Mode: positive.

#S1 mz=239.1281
STRONG (>25%) | 59.0497 [C3H7O+ (C10H12O3 lost)], 105.0336 [C7H5O+ (C6H14O3 lost)], 163.0755 [C10H11O2+ (C3H8O2 lost)]
WEAK (<5%) | 57.0340 [C3H5O+ (C10H14O3 lost)]
Call: Ion C13H19O4+, likely [M+H]+ of C13H18O4; structure open. tR 7.9 min.
Chance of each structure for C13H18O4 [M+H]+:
- 0.14 2-[2-(2-methoxyethoxy)ethoxy]-1-phenylethanone, COCCOCCOCC(=O)c1ccccc1
- 0.09 1-(2-hydroxypropoxy)propan-2-yl benzoate, CC(O)COCC(C)OC(=O)c1ccccc1
- 0.77 something else

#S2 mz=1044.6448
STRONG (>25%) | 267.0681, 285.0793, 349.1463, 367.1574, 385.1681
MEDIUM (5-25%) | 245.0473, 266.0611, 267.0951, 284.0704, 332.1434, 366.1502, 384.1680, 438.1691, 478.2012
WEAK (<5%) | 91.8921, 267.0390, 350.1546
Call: No annotation. tR 8.2 min.

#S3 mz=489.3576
STRONG (>25%) | 67.0547 [C5H7+], 69.0703 [C5H9+], 71.0859 [C5H11+], 81.0701 [C6H9+], 83.0857 [C6H11+], 93.0700 [C7H9+], 95.0856 [C7H11+], 97.1012 [C7H13+], 105.0700 [C8H9+], 107.0857 [C8H11+], 119.0857 [C9H11+], 131.0857 [C10H11+], 133.1013 [C10H13+], 145.1013 [C11H13+], 151.1119 [C10H15O+], 453.3372 [C30H45O3+ (2 H2O lost)], 471.3473 [C30H47O4+ (H2O lost)], 489.3600 [precursor]
Call: Ion formula C30H49O5+; adduct and structure open. tR 8.2 min.

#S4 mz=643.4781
STRONG (>25%) | 81.0701 [C6H9+], 149.1327 [C11H17+], 195.1381 [C12H19O2+], 213.1487 [C12H21O3+], 277.2166 [C18H29O2+], 295.2270 [C18H31O3+]
MEDIUM (5-25%) | 67.0546 [C5H7+], 83.0857 [C6H11+], 93.0700 [C7H9+], 95.0856 [C7H11+], 109.1013 [C8H13+], 133.1013 [C10H13+], 135.1169 [C10H15+], 151.1119 [C10H15O+], 155.1068 [C9H15O2+], 159.1170 [C12H15+], 173.1176 [C9H17O3+], 177.1275 [C12H17O+]
Call: Ion formula C36H67O9+; adduct and structure open. Another ion of the same compound would help confirm this. tR 8.1 min.

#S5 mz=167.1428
STRONG (>25%) | 69.0703 [C5H9+ (C6H10O lost)], 81.0701 [C6H9+ (C5H10O lost)], 83.0857 [C6H11+ (C5H8O lost)], 149.1327 [C11H17+ (H2O lost)], 167.1431 [precursor]
MEDIUM (5-25%) | 55.0548 [C4H7+ (C7H12O lost)], 67.0546 [C5H7+ (C6H12O lost)], 71.0495 [C4H7O+ (C7H12 lost)], 79.0545 [C6H7+ (C5H12O lost)], 85.0649 [C5H9O+ (C6H10 lost)], 93.0700 [C7H9+ (C4H10O lost)], 95.0856 [C7H11+ (C4H8O lost)], 97.0649 [C6H9O+ (C5H10 lost)], 107.0856 [C8H11+ (C3H8O lost)], 111.0805 [C7H11O+ (C4H8 lost)], 121.1013 [C9H13+ (C2H6O lost)]
WEAK (<5%) | 109.1013 [C8H13+ (C3H6O lost)]
Call: Ion formula C11H19O+; adduct and structure open. tR 8.1 min.

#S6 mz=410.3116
STRONG (>25%) | 57.0341 [C3H5O+], 59.0497 [C3H7O+], 133.0861 [C6H13O3+], 157.1226 [C9H17O2+], 410.3117 [precursor]
MEDIUM (5-25%) | 87.0441 [C4H7O2+], 89.0600 [C4H9O2+], 99.0807 [C6H11O+], 101.0961 [C6H13O+], 103.0757 [C5H11O2+], 115.0754 [C6H11O2+], 151.0970 [C6H15O4+], 191.1287 [C9H19O4+], 249.1696 [C12H25O5+ (C8H19NO2 lost)], 365.2529 [C18H37O7+ (C2H7N lost)]
WEAK (<5%) | 115.0852, 167.0288
Call: Level 4: C20H44NO7+. tR 7.2 min.

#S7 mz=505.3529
STRONG (>25%) | 67.0547 [C5H7+], 69.0703 [C5H9+], 81.0701 [C6H9+], 93.0700 [C7H9+], 95.0857 [C7H11+], 105.0700 [C8H9+], 107.0855 [C8H11+], 119.0856 [C9H11+], 121.1012 [C9H13+], 131.0856 [C10H11+], 133.1013 [C10H13+], 145.1007 [C11H13+], 147.1168 [C11H15+], 275.2008 [C18H27O2+]
MEDIUM (5-25%) | 79.0545 [C6H7+], 83.0858 [C6H11+], 91.0545 [C7H7+], 159.1172 [C12H15+]
Call: Ion formula C30H49O6+; adduct and structure open. tR 7.8 min.

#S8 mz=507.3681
STRONG (>25%) | 67.0547 [C5H7+], 71.0859 [C5H11+], 81.0701 [C6H9+], 93.0700 [C7H9+], 95.0856 [C7H11+], 105.0700 [C8H9+], 107.0856 [C8H11+], 119.0857 [C9H11+], 121.1013 [C9H13+], 133.1013 [C10H13+], 147.1169 [C11H15+], 151.1119 [C10H15O+], 277.2165 [C18H29O2+], 295.2271 [C18H31O3+]
MEDIUM (5-25%) | 69.0703 [C5H9+], 99.0805 [C6H11O+], 109.1013 [C8H13+], 161.1326 [C12H17+]
Call: Ion formula C30H51O6+; adduct and structure open. tR 8.2 min.

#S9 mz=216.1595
STRONG (>25%) | 62.0606 [C2H8NO+ (C9H14O2 lost)], 109.1014 [C8H13+ (C3H9NO3 lost)], 198.1490 [C11H20NO2+ (H2O lost)]
MEDIUM (5-25%) | 67.0546 [C5H7+ (C6H15NO3 lost)], 133.9303, 151.9407, 199.1333 [C11H19O3+ (NH3 lost)], 216.1597 [precursor]
WEAK (<5%) | 155.1071 [C9H15O2+ (C2H7NO lost)]
Call: Ion formula C11H22NO3+; adduct and structure open. Likely class: Organonitrogen compounds. May be an in-source fragment. tR 7.1 min.

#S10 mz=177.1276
STRONG (>25%) | 159.1171 [C12H15+ (H2O lost)], 177.1276 [precursor]
MEDIUM (5-25%) | 67.0546 [C5H7+ (C7H10O lost)], 79.0545 [C6H7+ (C6H10O lost)], 81.0701 [C6H9+ (C6H8O lost)], 91.0544 [C7H7+ (C5H10O lost)], 93.0700 [C7H9+ (C5H8O lost)], 105.0700 [C8H9+ (C4H8O lost)], 107.0856 [C8H11+ (C4H6O lost)], 117.0700 [C9H9+ (C3H8O lost)], 121.1013 [C9H13+ (C3H4O lost)], 131.0857 [C10H11+ (C2H6O lost)], 133.1013 [C10H13+ (C2H4O lost)], 135.1170 [C10H15+ (C2H2O lost)], 149.1327 [C11H17+ (CO lost)]
WEAK (<5%) | 95.0492 [C6H7O+ (C6H10 lost)], 97.0650 [C6H9O+ (C6H8 lost)], 135.0807 [C9H11O+ (C3H6 lost)]
Call: Ion formula C12H17O+; adduct and structure open. tR 8.1 min.

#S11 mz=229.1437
STRONG (>25%) | 67.0547 [C5H7+ (C7H14O4 lost)], 109.1013 [C8H13+ (C4H8O4 lost)], 173.1175 [C9H17O3+ (C3H4O lost)], 229.1437 [precursor]
MEDIUM (5-25%) | 57.0341 [C3H5O+ (C9H16O3 lost)], 81.0702 [C6H9+ (C6H12O4 lost)], 83.0857 [C6H11+ (C6H10O4 lost)], 95.0856 [C7H11+ (C5H10O4 lost)], 119.0858 [C9H11+ (C3H10O4 lost)], 137.0963 [C9H13O+ (C3H8O3 lost)], 155.1068 [C9H15O2+ (C3H6O2 lost)], 163.9404, 164.9426
Call: Ion C12H21O4+, likely [M+H]+ of C12H20O4; structure open. tR 7.8 min.

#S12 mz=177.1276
STRONG (>25%) | 133.1014 [C10H13+ (C2H4O lost)], 159.1171 [C12H15+ (H2O lost)], 177.1276 [precursor]
MEDIUM (5-25%) | 67.0547 [C5H7+ (C7H10O lost)], 79.0546 [C6H7+ (C6H10O lost)], 81.0702 [C6H9+ (C6H8O lost)], 91.0544 [C7H7+ (C5H10O lost)], 93.0701 [C7H9+ (C5H8O lost)], 107.0856 [C8H11+ (C4H6O lost)], 117.0700 [C9H9+ (C3H8O lost)], 121.1013 [C9H13+ (C3H4O lost)], 131.0857 [C10H11+ (C2H6O lost)], 135.1169 [C10H15+ (C2H2O lost)], 149.1327 [C11H17+ (CO lost)]
WEAK (<5%) | 95.0491 [C6H7O+ (C6H10 lost)], 97.0648 [C6H9O+ (C6H8 lost)], 105.0701 [C8H9+ (C4H8O lost)], 128.9508
Call: Ion formula C12H17O+; adduct and structure open. tR 7.7 min.

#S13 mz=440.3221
STRONG (>25%) | 57.0341 [C3H5O+], 157.1226 [C9H17O2+]
MEDIUM (5-25%) | 59.0497 [C3H7O+], 89.0598 [C4H9O2+], 99.0805 [C6H11O+], 115.0755 [C6H11O2+], 133.0857 [C6H13O3+], 215.1644 [C12H23O3+]
WEAK (<5%) | 81.0702 [C6H9+], 101.0963 [C6H13O+], 191.1285 [C9H19O4+]
Call: Ion C21H46NO8+, likely [M+NH4]+ of C21H42O8; structure open. Likely class: Organooxygen compounds. tR 8.1 min.
Chance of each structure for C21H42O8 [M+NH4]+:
- 0.18 C=CCOCC(C)OCC(C)OCC(C)OCC(C)OCCOCCOCCO (in silico)
- 0.03 C=C(C)OCC(C)OCC(C)OCC(C)OCC(C)OCCOCCOCCO (in silico)
- 0.79 something else

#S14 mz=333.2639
STRONG (>25%) | 67.0547 [C5H7+], 81.0702 [C6H9+], 95.0856 [C7H11+], 109.1013 [C8H13+], 261.2215 [C18H29O+ (H8O4 lost)], 279.2323 [C18H31O2+ (3 H2O lost)]
MEDIUM (5-25%) | 69.0703 [C5H9+], 83.0856 [C6H11+], 93.0700 [C7H9+], 107.0857 [C8H11+], 121.1013 [C9H13+], 123.1169 [C9H15+], 135.1170 [C10H15+ (C8H22O5 lost)], 137.1324 [C10H17+ (C8H20O5 lost)], 147.1170 [C11H15+ (C7H22O5 lost)], 161.1327 [C12H17+ (C6H20O5 lost)], 243.2112 [C18H27+ (H10O5 lost)], 297.2433 [C18H33O3+ (2 H2O lost)]
Call: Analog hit: 13,14-dihydro Prostaglandin F1-alpha | CCCCCC(O)CCC1C(O)CC(O)C1CCCCCCC(=O)O | [M+H]+ | delta -26.0157 | -C2H2. 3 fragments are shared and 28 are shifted. So [M+H]+ of C18H36O5. Suggests C2H2 fewer. The link is tentative. tR 8.1 min.

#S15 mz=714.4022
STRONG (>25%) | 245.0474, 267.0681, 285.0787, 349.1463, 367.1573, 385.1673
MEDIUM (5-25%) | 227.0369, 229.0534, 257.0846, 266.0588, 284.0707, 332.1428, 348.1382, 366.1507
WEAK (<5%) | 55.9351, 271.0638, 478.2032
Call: No confident match or formula. tR 8.2 min.

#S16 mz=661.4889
STRONG (>25%) | 109.1013 [C8H13+], 155.1068 [C9H15O2+], 173.1175 [C9H17O3+], 195.1381 [C12H19O2+], 277.2166 [C18H29O2+], 295.2271 [C18H31O3+]
MEDIUM (5-25%) | 67.0546 [C5H7+], 81.0702 [C6H9+], 83.0858 [C6H11+], 93.0700 [C7H9+], 95.0856 [C7H11+], 107.0855 [C8H11+], 133.1013 [C10H13+], 135.1169 [C10H15+], 149.1328 [C11H17+], 151.1119 [C10H15O+], 159.1171 [C12H15+], 213.1486 [C12H21O3+]
Call: Ion formula C36H69O10+; adduct and structure open. tR 8.3 min.

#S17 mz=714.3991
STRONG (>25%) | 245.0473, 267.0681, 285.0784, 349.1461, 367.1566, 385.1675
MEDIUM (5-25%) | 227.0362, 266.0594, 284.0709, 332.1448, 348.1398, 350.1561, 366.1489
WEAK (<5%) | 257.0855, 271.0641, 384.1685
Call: Unknown. tR 8.2 min.

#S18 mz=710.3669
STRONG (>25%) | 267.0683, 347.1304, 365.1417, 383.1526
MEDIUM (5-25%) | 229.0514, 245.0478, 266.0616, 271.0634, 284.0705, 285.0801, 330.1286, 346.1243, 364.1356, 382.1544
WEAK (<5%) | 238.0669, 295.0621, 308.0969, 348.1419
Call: Not annotated. tR 7.8 min.

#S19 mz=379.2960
STRONG (>25%) | 72.0811 [C4H10N+], 344.2587 [C22H34NO2+ (H2O + NH3 lost)], 361.2856 [C22H37N2O2+ (H2O lost)], 379.2962 [precursor]
MEDIUM (5-25%) | 67.0546 [C5H7+], 81.0703 [C6H9+], 109.1012 [C8H13+], 123.1169 [C9H15+], 147.0806 [C10H11O+], 161.0961 [C11H13O+], 163.0753 [C10H11O2+], 175.0761 [C11H11O2+], 227.1796, 245.1898 [C17H25O+ (C5H14N2O2 lost)], 255.1743, 273.1844, 290.2113 [C18H28NO2+ (C4H11NO lost)]
WEAK (<5%) | 69.0703 [C5H9+]
Call: Ion C22H39N2O3+, likely [M+H]+ of C22H38N2O3; structure open. tR 7.4 min.

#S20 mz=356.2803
STRONG (>25%) | 62.0605 [C2H8NO+], 238.1806 [C14H24NO2+ (C6H14O2 lost)], 320.2587 [C20H34NO2+ (2 H2O lost)], 338.2688 [C20H36NO3+ (H2O lost)]
MEDIUM (5-25%) | 71.0858 [C5H11+], 74.0969 [C4H12N+], 81.0702 [C6H9+], 85.1014 [C6H13+], 93.0701 [C7H9+], 113.0962 [C7H13O+], 165.1280 [C11H17O+ (C9H21NO3 lost)], 198.1486 [C11H20NO2+ (C9H18O2 lost)], 208.1697 [C13H22NO+ (C7H16O3 lost)], 226.1802 [C13H24NO2+ (C7H14O2 lost)], 277.2167 [C18H29O2+ (C2H9NO2 lost)]
WEAK (<5%) | 67.0548 [C5H7+], 133.0645 [C9H9O+], 133.1014 [C10H13+]
Call: Ion C20H38NO4+, likely [M+H]+ of C20H37NO4; structure open. Likely class: Organonitrogen compounds. tR 7.1 min.

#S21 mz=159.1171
STRONG (>25%) | 117.0700 [C9H9+ (C3H6 lost)], 131.0857 [C10H11+ (C2H4 lost)], 159.1171 [precursor]
MEDIUM (5-25%) | 91.0544 [C7H7+ (C5H8 lost)], 105.0700 [C8H9+ (C4H6 lost)]
WEAK (<5%) | 67.0547 [C5H7+ (C7H8 lost)], 79.0545 [C6H7+ (C6H8 lost)], 81.0701 [C6H9+ (C6H6 lost)], 93.0701 [C7H9+ (C5H6 lost)], 144.0935, 157.1015
Call: Ion formula C12H15+; adduct and structure open. tR 8.2 min.

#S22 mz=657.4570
STRONG (>25%) | 107.0855 [C8H11+], 109.1013 [C8H13+], 155.1068 [C9H15O2+], 173.1176 [C9H17O3+], 195.1382 [C12H19O2+], 275.2008 [C18H27O2+], 293.2110 [C18H29O3+]
MEDIUM (5-25%) | 67.0546 [C5H7+], 81.0701 [C6H9+], 93.0698 [C7H9+], 105.0700 [C8H9+], 119.0859 [C9H11+], 133.1016 [C10H13+], 135.1171 [C10H15+], 149.1324 [C11H17+], 159.1169 [C12H15+], 213.1483 [C12H21O3+], 257.1900 [C18H25O+]
Call: Ion formula C36H65O10+; adduct and structure open. tR 7.7 min.

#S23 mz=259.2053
STRONG (>25%) | 241.1955 [C18H25+ (H2O lost)], 259.2060 [precursor]
MEDIUM (5-25%) | 91.0544 [C7H7+ (C11H20O lost)], 105.0700 [C8H9+ (C10H18O lost)], 117.0701 [C9H9+ (C9H18O lost)], 119.0857 [C9H11+ (C9H16O lost)], 131.0857 [C10H11+ (C8H16O lost)], 133.1014 [C10H13+ (C8H14O lost)], 143.0857 [C11H11+ (C7H16O lost)], 145.1014 [C11H13+ (C7H14O lost)], 147.1171 [C11H15+ (C7H12O lost)], 159.1171 [C12H15+ (C6H12O lost)], 161.1327 [C12H17+ (C6H10O lost)], 171.1170 [C13H15+ (C5H12O lost)], 173.1327 [C13H17+ (C5H10O lost)], 175.1484 [C13H19+ (C5H8O lost)], 185.1329 [C14H17+ (C4H10O lost)], 199.1485 [C15H19+ (C3H8O lost)]
Call: Ion formula C18H27O+; adduct and structure open. Likely class: Fatty Acyls. tR 8.2 min.

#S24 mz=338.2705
STRONG (>25%) | 57.0340 [C3H5O+], 62.0605 [C2H8NO+], 320.2589 [C20H34NO2+ (H2O lost)], 338.2692 [precursor]
MEDIUM (5-25%) | 59.0496 [C3H7O+], 71.0859 [C5H11+], 81.0702 [C6H9+], 99.0808 [C6H11O+], 135.1170 [C10H15+], 157.1227 [C9H17O2+ (C11H19NO lost)], 161.1332 [C12H17+ (C8H19NO3 lost)], 196.1338 [C11H18NO2+ (C9H18O lost)], 214.1445 [C11H20NO3+ (C9H16 lost)], 222.1860 [C14H24NO+ (C6H12O2 lost)], 240.1972, 241.1958 [C18H25+ (C2H11NO3 lost)], 277.2162 [C18H29O2+ (C2H7NO lost)]
WEAK (<5%) | 208.1707 [C13H22NO+ (C7H14O2 lost)]
Call: Ion formula probably C20H36NO3+. tR 7.1 min.

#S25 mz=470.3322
STRONG (>25%) | 57.0341 [C3H5O+], 59.0497 [C3H7O+], 89.0598 [C4H9O2+], 157.1229 [C9H17O2+]
MEDIUM (5-25%) | 81.0702 [C6H9+], 99.0807 [C6H11O+], 101.0961 [C6H13O+], 115.0755 [C6H11O2+], 133.0860 [C6H13O3+], 239.1495 [C10H23O6+], 279.1812 [C13H27O6+ (C9H21NO3 lost)]
WEAK (<5%) | 87.0441 [C4H7O2+], 366.7190
Call: Ion C22H48NO9+, likely [M+NH4]+ of C22H44O9; structure open. Likely class: Organooxygen compounds. tR 7.6 min.
Chance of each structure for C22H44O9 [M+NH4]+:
- 0.20 C=CCOCC(C)OCC(C)OCC(C)OCCOCCOCCOCCOCCO (in silico)
- 0.80 something else

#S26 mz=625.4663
STRONG (>25%) | 67.0546 [C5H7+], 81.0701 [C6H9+], 93.0700 [C7H9+], 95.0855 [C7H11+], 109.1014 [C8H13+], 149.1329 [C11H17+], 173.1175 [C9H17O3+], 195.1380 [C12H19O2+], 277.2165 [C18H29O2+], 295.2268 [C18H31O3+]
MEDIUM (5-25%) | 71.0859 [C5H11+], 99.0806 [C6H11O+], 107.0856 [C8H11+], 135.1170 [C10H15+], 151.1118 [C10H15O+], 155.1068 [C9H15O2+], 161.1327 [C12H17+], 213.1486 [C12H21O3+]
Call: Ion formula C36H65O8+; adduct and structure open. tR 8.2 min.

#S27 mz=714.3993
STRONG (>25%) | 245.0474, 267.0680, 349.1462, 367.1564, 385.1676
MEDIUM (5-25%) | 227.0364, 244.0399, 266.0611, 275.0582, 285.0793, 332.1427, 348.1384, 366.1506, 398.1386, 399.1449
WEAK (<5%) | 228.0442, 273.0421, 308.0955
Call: No confident match or formula. tR 8.3 min.

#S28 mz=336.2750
STRONG (>25%) | 57.0341 [C3H5O+], 59.0497 [C3H7O+], 157.1228 [C9H17O2+ (C8H21NO3 lost)], 291.2170 [C15H31O5+ (C2H7N lost)]
MEDIUM (5-25%) | 81.0704 [C6H9+], 97.0653 [C6H9O+], 99.0807 [C6H11O+], 101.0965 [C6H13O+], 115.0755 [C6H11O2+], 117.0915 [C6H13O2+], 215.1640, 336.2769 [precursor]
WEAK (<5%) | 175.1343
Call: Ion formula C17H38NO5+; adduct and structure open. Likely class: Organooxygen compounds. tR 7.6 min.

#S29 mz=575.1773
STRONG (>25%) | 135.0441 [C8H7O2+], 173.0599 [C11H9O2+], 185.0599 [C12H9O2+], 203.0701 [C12H11O3+]
MEDIUM (5-25%) | 69.0342 [C4H5O+], 81.0336 [C5H5O+], 97.0290 [C5H5O2+], 109.0285 [C6H5O2+], 127.0391 [C6H7O3+], 151.0392 [C8H7O3+], 187.0606 [C8H11O5+], 187.0760 [C12H11O2+], 215.0707 [C13H11O3+], 233.0819 [C13H13O4+], 305.0818 [C19H13O4+], 323.0929 [C19H15O5+], 335.0917 [C20H15O5+], 353.1031 [C20H17O6+]
Call: Ion C28H31O13+, likely [M+H]+ of C28H30O13; structure open. Likely class: Lignan glycosides. tR 7.9 min.
Chance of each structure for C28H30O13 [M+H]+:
- 0.19 CC(=O)OCC1OC(Oc2cc3c(cc2C2OCC4C(c5ccc6c(c5)OCO6)OCC24)OCO3)C(O)C(O)C1O (in silico)
- 0.81 something else

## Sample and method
MS platform: Q Exactive
Material: Burger
Extract: methanol-water 1:1
Method: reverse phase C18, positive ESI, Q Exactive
Dataset: Burger ingredients common human diet
